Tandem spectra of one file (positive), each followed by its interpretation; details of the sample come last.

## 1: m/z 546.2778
[129.1023, 10] <C6H13N2O+>,[148.0605, 21] <C5H10NO4+>,[159.0767, 8] <C6H11N2O3+>,[185.1650, 17] <C10H21N2O+>,[187.0715, 46] <C7H11N2O4+>,[213.1600, 21] <C11H21N2O2+>,[247.1291, 55] <C10H19N2O5+>,[272.1605, 17] <C12H22N3O4+>,[286.1397, 6] <C12H20N3O5+>,[300.1556, 100] <C13H22N3O5+>,[301.1596, 7],[371.2293, 9],[399.2247, 5].
-> Ion C23H40N5O10+, likely [M+H]+ of C23H39N5O10; structure open. Observed at 1.6 min.

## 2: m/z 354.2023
[121.0649, 60] <C8H9O+>,[129.1023, 21] <C6H13N2O+>,[132.1021, 58] <C6H14NO2+>,[138.0915, 22] <C8H12NO+>,[175.1079, 11] <C7H15N2O3+>,[180.1021, 100] <C10H14NO2+>,[181.1054, 7],[211.1556, 6].
-> Ion formula C17H28N3O5+; adduct and structure open. Another ion of the same compound would help confirm this. Observed at 1.7 min.

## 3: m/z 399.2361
[110.0714, 3] <C5H8N3+>,[129.1024, 5] <C6H13N2O+>,[209.0918, 3] <C10H13N2O3+>,[229.1551, 3] <C11H21N2O3+>,[240.1458, 3] <C10H18N5O2+>,[251.1140, 5] <C11H15N4O3+>,[268.1407, 11] <C11H18N5O3+>,[286.1512, 64] <C11H20N5O4+>,[287.1558, 3],[399.2355, 100] <C17H31N6O5+ (precursor)>.
-> Ion C17H31N6O5+, likely [M+H]+ of C17H30N6O5; structure open. Observed at 1.7 min.

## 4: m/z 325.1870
[110.0714, 4] <C5H8N3+>,[116.0706, 2] <C5H10NO2+>,[120.0809, 3],[122.0094, 1],[129.1023, 3] <C6H13N2O+>,[130.0864, 1] <C6H12NO2+>,[141.1021, 1] <C7H13N2O+>,[156.0770, 4] <C6H10N3O2+>,[166.0977, 18] <C8H12N3O+>,[167.1011, 1],[181.0972, 1] <C9H13N2O2+>,[183.1494, 1] <C10H19N2O+>,[209.0925, 1] <C10H13N2O3+>,[211.1443, 2] <C11H19N2O2+>,[212.1031, 3] <C9H14N3O3+>,[222.0259, 1],[262.1080, 2],[279.1819, 11] <C14H23N4O2+>,[280.1661, 3] <C14H22N3O3+>,[280.1850, 1],[308.1611, 1] <C15H22N3O4+>,[325.1875, 100] <C15H25N4O4+ (precursor)>.
-> Ion C15H25N4O4+, likely [M+H]+ of C15H24N4O4; structure open. Observed at 1.8 min.

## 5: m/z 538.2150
[110.0714, 4] <C5H8N3+>,[120.0809, 100],[129.1025, 7] <C6H13N2O+>,[130.0500, 24] <C5H8NO3+>,[147.0766, 53] <C5H11N2O3+>,[227.0665, 20] <C9H11N2O5+>,[235.1081, 18] <C12H15N2O3+>,[277.1187, 6] <C14H17N2O4+>,[294.1451, 13] <C14H20N3O4+>,[346.1399, 4] <C17H20N3O5+>.
-> Ion C23H32N5O10+, likely [M+H]+ of C23H31N5O10; structure open. Observed at 1.9 min.

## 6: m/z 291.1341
[120.0809, 23],[130.0653, 9] <C9H8N+>,[131.0492, 6] <C9H7O+>,[144.0810, 8] <C10H10N+>,[149.0599, 5] <C9H9O2+>,[166.0865, 11] <C9H12NO2+>,[172.1123, 63] <C12H14N+>,[190.0864, 30] <C11H12NO2+>,[190.1228, 25] <C12H16NO+>,[217.1339, 15] <C13H17N2O+>,[218.1179, 100] <C13H16NO2+>,[219.1214, 8],[220.0972, 8] <C12H14NO3+>,[221.1288, 9] <C12H17N2O2+>,[227.1182, 34] <C14H15N2O+>,[228.1221, 4],[245.1288, 20] <C14H17N2O2+>,[246.1128, 9] <C14H16NO3+>,[263.1393, 30] <C14H19N2O3+>,[273.1237, 10] <C15H17N2O3+>,[274.1074, 5] <C15H16NO4+>,[291.1341, 11] <C15H19N2O4+ (precursor)>.
-> Ion C15H19N2O4+, likely [M+H]+ of C15H18N2O4; structure open. Observed at 2.0 min.

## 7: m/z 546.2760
[102.0552, 14] <C4H8NO2+>,[127.0501, 13] <C5H7N2O2+>,[129.1023, 53] <C6H13N2O+>,[132.1021, 82] <C6H14NO2+>,[145.0611, 19] <C5H9N2O3+>,[173.0559, 33] <C6H9N2O4+>,[189.1236, 20] <C8H17N2O3+>,[213.1238, 15] <C10H17N2O3+>,[215.1394, 81] <C10H19N2O3+>,[229.1551, 23] <C11H21N2O3+>,[240.1345, 73] <C11H18N3O3+>,[243.1343, 63] <C11H19N2O4+>,[258.1450, 19] <C11H20N3O4+>,[268.1296, 18] <C12H18N3O4+>,[284.0886, 18] <C11H14N3O6+>,[286.1403, 60] <C12H20N3O5+>,[304.1507, 100] <C12H22N3O6+>,[351.1673, 22] <C16H23N4O5+>,[369.1771, 58],[397.1717, 13] <C17H25N4O7+>,[415.1823, 28] <C17H27N4O8+>,[433.1934, 24] <C17H29N4O9+>.
-> Ion C23H40N5O10+, likely [M+H]+ of C23H39N5O10; structure open. Likely class: Polypeptides. Observed at 2.0 min.

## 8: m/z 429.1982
[110.0714, 5] <C5H8N3+>,[116.0707, 7] <C5H10NO2+>,[129.1024, 11] <C6H13N2O+>,[136.0760, 5] <C8H10NO+>,[159.0766, 35] <C6H11N2O3+>,[187.0715, 6] <C7H11N2O4+>,[197.0924, 9] <C9H13N2O3+>,[197.1286, 23] <C10H17N2O2+>,[205.0822, 100] <C7H13N2O5+>,[225.1236, 9] <C11H17N2O3+>,[229.1551, 5] <C11H21N2O3+>.
-> Ion C18H29N4O8+, likely [M+H]+ of C18H28N4O8; structure open. Observed at 2.1 min.

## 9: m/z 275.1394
[115.0754, 1] <C6H11O2+>,[116.0707, 7] <C5H10NO2+>,[120.0809, 5],[126.0550, 4] <C6H8NO2+>,[129.1023, 2] <C6H13N2O+>,[131.0493, 2] <C9H7O+>,[132.0809, 8] <C9H10N+>,[132.1021, 17] <C6H14NO2+>,[144.0657, 6] <C6H10NO3+>,[151.0755, 1] <C9H11O2+>,[172.1335, 2],[178.0864, 12] <C10H12NO2+>,[182.1177, 4] <C10H16NO2+>,[188.0711, 2] <C11H10NO2+>,[200.1282, 1],[201.1389, 4] <C13H17N2+>,[202.0862, 2] <C12H12NO2+>,[212.1285, 2],[228.1233, 4],[230.0819, 1] <C13H12NO3+>,[248.0963, 2],[275.1393, 100] <C15H19N2O3+ (precursor)>.
-> Ion C15H19N2O3+, likely [M+H]+ of C15H18N2O3; structure open. Observed at 2.1 min.

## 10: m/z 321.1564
[110.0713, 4] <C5H8N3+>,[116.0708, 4] <C5H10NO2+>,[120.0809, 6],[128.0820, 18] <C5H10N3O+>,[129.1024, 11] <C6H13N2O+>,[130.0500, 5] <C5H8NO3+>,[156.0770, 33] <C6H10N3O2+>,[166.0864, 4] <C9H12NO2+>,[174.0875, 83] <C6H12N3O3+>,[215.1182, 17] <C13H15N2O+>,[261.1237, 92] <C14H17N2O3+>,[262.1081, 6] <C14H16NO4+>,[262.1271, 9],[303.1460, 12] <C15H19N4O3+>,[321.1565, 100] <C15H21N4O4+ (precursor)>.
-> Ion C15H21N4O4+, likely [M+H]+ of C15H20N4O4; structure open. Observed at 2.3 min.
Possible structures for C15H20N4O4 [M+H]+ (probability): NC(N)=NCCCC(=O)C(=O)NC(Cc1ccccc1)C(=O)O (in silico) 0.10 | something else 0.90

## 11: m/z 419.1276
[110.0713, 11],[116.0707, 13] <C5H10NO2+>,[120.0809, 14],[129.1024, 22] <C6H13N2O+>,[130.0500, 35] <C5H8NO3+>,[132.0115, 18] <C4H6NO2S+>,[134.0270, 7] <C4H8NO2S+>,[136.0760, 7] <C8H10NO+>,[159.0921, 8] <C10H11N2+>,[188.0712, 10] <C11H10NO2+>,[205.0974, 9] <C11H13N2O2+>,[210.0916, 83] <C14H12NO+>,[212.1073, 23] <C14H14NO+>,[213.1235, 7] <C10H17N2O3+>,[244.0793, 100] <C14H14NOS+>,[245.0827, 8],[290.0842, 14] <C15H16NO3S+>,[306.1066, 23],[320.1245, 7],[331.1114, 40] <C17H19N2O3S+>,[373.1221, 61] <C19H21N2O4S+>,[377.1170, 8] <C18H21N2O5S+>.
-> Ion C20H23N2O6S+, likely [M+H]+ of C20H22N2O6S; structure open. Likely class: Carboxylic acids and derivatives. Observed at 2.4 min.

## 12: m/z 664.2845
[129.1023, 8] <C6H13N2O+>,[167.0816, 6] <C8H11N2O2+>,[184.1082, 11] <C8H14N3O2+>,[212.1032, 93] <C9H14N3O3+>,[213.0876, 6],[221.1036, 11] <C10H13N4O2+>,[230.1137, 6],[249.0985, 45] <C11H13N4O3+>,[302.1141, 11],[319.1405, 25],[346.1515, 6],[353.1612, 7],[371.1719, 6],[381.1565, 7],[398.1834, 6],[399.1667, 23],[416.1935, 100],[417.1977, 13],[460.1945, 23],[461.1773, 17] <C20H25N6O7+>,[619.2625, 7] <C30H35N8O7+>,[664.2844, 30] <C31H38N9O8+ (precursor)>.
-> Ion C31H38N9O8+, likely [M+H]+ of C31H37N9O8; structure open. Observed at 2.4 min.

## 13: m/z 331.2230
[116.0709, 3] <C5H10NO2+>,[120.0809, 9],[128.1071, 4] <C7H14NO+>,[129.1023, 43] <C6H13N2O+>,[130.0864, 11] <C6H12NO2+>,[139.1119, 3] <C9H15O+>,[147.1130, 15] <C6H15N2O2+>,[148.0606, 2] <C5H10NO4+>,[156.1022, 2] <C8H14NO2+>,[177.1025, 7] <C10H13N2O+>,[183.1492, 2] <C10H19N2O+>,[184.1336, 5] <C10H18NO2+>,[248.1608, 2],[250.1805, 4] <C15H24NO2+>,[267.2070, 12] <C15H27N2O2+>,[268.1911, 10] <C15H26NO3+>,[295.2020, 44] <C16H27N2O3+>,[296.2050, 4],[313.2126, 4] <C16H29N2O4+>,[331.2231, 100] <C16H31N2O5+ (precursor)>.
-> Ion C16H31N2O5+, likely [M+H]+ of C16H30N2O5; structure open. Observed at 2.5 min.

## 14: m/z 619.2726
[127.0504, 9] <C5H7N2O2+>,[129.1023, 21] <C6H13N2O+>,[145.0608, 8] <C5H9N2O3+>,[159.0918, 34] <C10H11N2+>,[188.0708, 47] <C11H10NO2+>,[205.0974, 100] <C11H13N2O2+>,[213.1234, 8] <C10H17N2O3+>,[215.1394, 43] <C10H19N2O3+>,[229.1551, 10] <C11H21N2O3+>,[243.1342, 29],[262.1191, 14] <C13H16N3O3+>,[284.0880, 9] <C11H14N3O6+>,[313.1298, 25],[341.1250, 17],[359.1355, 27],[377.1461, 43],[378.1499, 7],[424.1621, 12],[442.1718, 12],[470.1677, 9] <C22H24N5O7+>,[488.1756, 9] <C22H26N5O8+>,[506.1883, 12] <C22H28N5O9+>.
-> Ion C28H39N6O10+, likely [M+H]+ of C28H38N6O10; structure open. Observed at 2.5 min.

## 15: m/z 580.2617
[102.0551, 8] <C4H8NO2+>,[120.0810, 100],[129.1024, 10] <C6H13N2O+>,[132.1021, 14] <C6H14NO2+>,[141.0661, 10] <C6H9N2O2+>,[159.0767, 27] <C6H11N2O3+>,[173.0559, 9] <C6H9N2O4+>,[186.0916, 9] <C12H12NO+>,[187.0716, 88] <C7H11N2O4+>,[217.0976, 20] <C12H13N2O2+>,[235.1081, 31] <C12H15N2O3+>,[243.1344, 28] <C11H19N2O4+>,[263.1030, 66] <C13H15N2O4+>,[284.0883, 12] <C11H14N3O6+>,[300.1558, 10] <C13H22N3O5+>,[302.0987, 31] <C11H16N3O7+>,[320.1245, 67] <C15H18N3O5+>,[385.1509, 8],[403.1619, 31],[421.1727, 21] <C19H25N4O7+>,[431.1571, 13] <C20H23N4O7+>,[449.1674, 16] <C20H25N4O8+>.
-> Ion C26H38N5O10+, likely [M+H]+ of C26H37N5O10; structure open. Observed at 2.6 min.

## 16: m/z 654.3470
[129.1025, 7] <C6H13N2O+>,[184.1082, 7] <C8H14N3O2+>,[195.0766, 4] <C9H11N2O3+>,[212.1033, 70] <C9H14N3O3+>,[215.1394, 100] <C10H19N2O3+>,[216.1432, 5],[409.2087, 5],[426.2354, 30],[427.2388, 5].
-> Ion C29H48N7O10+, likely [M+H]+ of C29H47N7O10; structure open. Likely class: Polypeptides. Observed at 2.6 min.

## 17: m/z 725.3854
[183.1495, 15] <C10H19N2O+>,[195.0767, 4] <C9H11N2O3+>,[211.1445, 23] <C11H19N2O2+>,[212.1033, 52] <C9H14N3O3+>,[286.1765, 100],[287.1802, 8],[309.1561, 12],[377.2190, 6],[394.2454, 9],[400.2200, 5] <C17H30N5O6+>,[405.2136, 7],[422.2404, 19],[497.2726, 38],[498.2751, 5].
-> Ion C32H53N8O11+, likely [M+H]+ of C32H52N8O11; structure open. Observed at 2.8 min.

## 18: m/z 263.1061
[114.0374, 5] <C5H8NS+>,[131.0639, 5] <C5H11N2S+>,[132.0479, 9] <C5H10NOS+>,[142.0865, 100] <C7H12NO2+>,[149.0746, 33] <C5H13N2OS+>,[219.1166, 23] <C9H19N2O2S+>,[263.1062, 7] <C10H19N2O4S+ (precursor)>.
-> Ion formula C10H19N2O4S+; adduct and structure open. Observed at 2.8 min.

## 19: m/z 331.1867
[101.0712, 9] <C4H9N2O+>,[102.0551, 6] <C4H8NO2+>,[115.0868, 7] <C5H11N2O+>,[121.1013, 10] <C9H13+>,[129.0660, 89] <C5H9N2O2+>,[130.0501, 57] <C5H8NO3+>,[132.1021, 6] <C6H14NO2+>,[139.1120, 40] <C9H15O+>,[147.0766, 54] <C5H11N2O3+>,[156.1386, 24] <C9H18NO+>,[157.1226, 21] <C9H17O2+>,[172.0970, 6] <C8H14NO3+>,[184.1335, 100] <C10H18NO2+>,[202.1440, 30] <C10H20NO3+>,[203.1280, 7] <C10H19O4+>,[267.1707, 70] <C14H23N2O3+>,[268.1548, 14] <C14H22NO4+>,[295.1658, 67] <C15H23N2O4+>,[295.2012, 6],[296.1689, 7],[313.0939, 18],[313.1763, 6] <C15H25N2O5+>.
-> Ion C15H27N2O6+, likely [M+H]+ of C15H26N2O6; structure open. Observed at 2.9 min.

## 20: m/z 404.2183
[120.0809, 5],[188.1072, 13] <C12H14NO+>,[227.1182, 29] <C14H15N2O+>,[234.1128, 75] <C13H16NO3+>,[235.1160, 6],[245.1287, 4] <C14H17N2O2+>,[273.1236, 100] <C15H17N2O3+>,[274.1270, 9],[291.1342, 22] <C15H19N2O4+>,[387.1919, 6] <C21H27N2O5+>.
-> Ion formula C21H30N3O5+; adduct and structure open. Observed at 2.9 min.

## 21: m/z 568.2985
[169.1338, 100] <C9H17N2O+>,[170.1371, 5],[197.1287, 48] <C10H17N2O2+>,[231.1707, 4] <C11H23N2O3+>,[273.1237, 6] <C15H17N2O3+>,[328.2235, 34] <C16H30N3O4+>,[338.1351, 36] <C15H20N3O6+>,[409.2088, 13] <C19H29N4O6+>,[437.2036, 4] <C20H29N4O7+>.
-> Ion C26H42N5O9+, likely [M+H]+ of C26H41N5O9; structure open. Observed at 3.0 min.
Possible structures for C26H41N5O9 [M+H]+ (probability): CC(C)CC(NC(=O)C(NC(=O)C1CCCN1C(=O)C(CCC(=O)O)NC(=O)C1CCC(=O)N1)C(C)C)C(=O)O (in silico) 0.08 | CCC(C)C(NC(=O)C(NC(=O)C1CCCN1C(=O)C(CCC(=O)O)NC(=O)C1CCC(=O)N1)C(C)C)C(=O)O (in silico) 0.03 | something else 0.89

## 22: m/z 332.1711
[102.0551, 70] <C4H8NO2+>,[121.1013, 15] <C9H13+>,[130.0501, 86] <C5H8NO3+>,[138.1279, 26] <C9H16N+>,[139.1120, 100] <C9H15O+>,[140.1152, 6],[146.0604, 4] <C9H8NO+>,[148.0607, 50] <C5H10NO4+>,[157.1227, 85] <C9H17O2+>,[159.0921, 4],[166.1230, 29] <C10H16NO+>,[169.0863, 5] <C9H13O3+>,[184.1335, 51] <C10H18NO2+>,[185.1175, 9] <C10H17O3+>,[203.1280, 19] <C10H19O4+>,[222.1493, 5] <C13H20NO2+>,[240.1598, 34] <C13H22NO3+>,[250.1440, 13] <C14H20NO3+>,[268.1548, 52] <C14H22NO4+>,[286.1657, 23] <C14H24NO5+>,[314.0320, 6],[314.1610, 19] <C15H24NO6+>.
-> Ion C15H26NO7+, likely [M+H]+ of C15H25NO7; structure open. Observed at 3.2 min.

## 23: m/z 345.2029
[101.0711, 11] <C4H9N2O+>,[102.0551, 11] <C4H8NO2+>,[116.0707, 8] <C5H10NO2+>,[129.0660, 78] <C5H9N2O2+>,[130.0500, 65] <C5H8NO3+>,[135.1170, 11] <C10H15+>,[147.0766, 52] <C5H11N2O3+>,[153.1276, 15] <C10H17O+>,[186.1125, 8] <C9H16NO3+>,[198.1490, 100] <C11H20NO2+>,[199.1525, 7],[216.1597, 23] <C11H22NO3+>,[217.1438, 27] <C11H21O4+>,[264.1594, 7] <C15H22NO3+>,[281.1862, 13] <C15H25N2O3+>,[282.1703, 19] <C15H24NO4+>,[291.1706, 10] <C16H23N2O3+>,[309.0872, 7],[309.1812, 63] <C16H25N2O4+>,[310.1845, 7],[327.0979, 31],[327.1927, 5] <C16H27N2O5+>.
-> Ion C16H29N2O6+, likely [M+H]+ of C16H28N2O6; structure open. Observed at 3.4 min.
Possible structures for C16H28N2O6 [M+H]+ (probability): NC(=O)CCC(NC(=O)CCCCCCCCCC(=O)O)C(=O)O (in silico) 0.21 | something else 0.79

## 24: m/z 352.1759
[125.0962, 4] <C8H13O+>,[136.0759, 100] <C8H10NO+>,[137.0791, 5],[165.0548, 16] <C9H9O3+>,[182.0814, 33] <C9H12NO3+>,[189.1122, 4] <C9H17O4+>,[288.1597, 85] <C17H22NO3+>,[289.1630, 9],[306.1703, 36] <C17H24NO4+>.
-> Ion C18H26NO6+, likely [M+H]+ of C18H25NO6; structure open. Likely class: Carboxylic acids and derivatives. Observed at 3.5 min.
Possible structures for C18H25NO6 [M+H]+ (probability): O=C(O)CCCCCCCC(=O)NC(Cc1ccc(O)cc1)C(=O)O (in silico) 0.22 | something else 0.78

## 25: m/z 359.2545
[112.0757, 2] <C6H10NO+>,[118.0864, 3] <C5H12NO2+>,[129.1024, 40] <C6H13N2O+>,[130.0864, 10] <C6H12NO2+>,[130.1058, 2],[147.1130, 14] <C6H15N2O2+>,[177.0546, 2] <C10H9O3+>,[184.1698, 3] <C11H22NO+>,[212.1648, 7] <C12H22NO2+>,[214.1076, 2] <C10H16NO4+>,[278.2115, 4] <C17H28NO2+>,[295.2383, 13] <C17H31N2O2+>,[296.2224, 9] <C17H30NO3+>,[323.2333, 46] <C18H31N2O3+>,[324.2367, 5],[327.0981, 8],[341.2438, 3] <C18H33N2O4+>,[359.2545, 100] <C18H35N2O5+ (precursor)>.
-> Ion C18H35N2O5+, likely [M+H]+ of C18H34N2O5; structure open. Likely class: Carboxylic acids and derivatives. Observed at 3.5 min.

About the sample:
Organism or sample type: Streptomyces sp.
Mass spectrometer: Q Exactive
Material: culture extract
Medium: ISP-2 agar
Time: 14 days
Extract: methanol
Method: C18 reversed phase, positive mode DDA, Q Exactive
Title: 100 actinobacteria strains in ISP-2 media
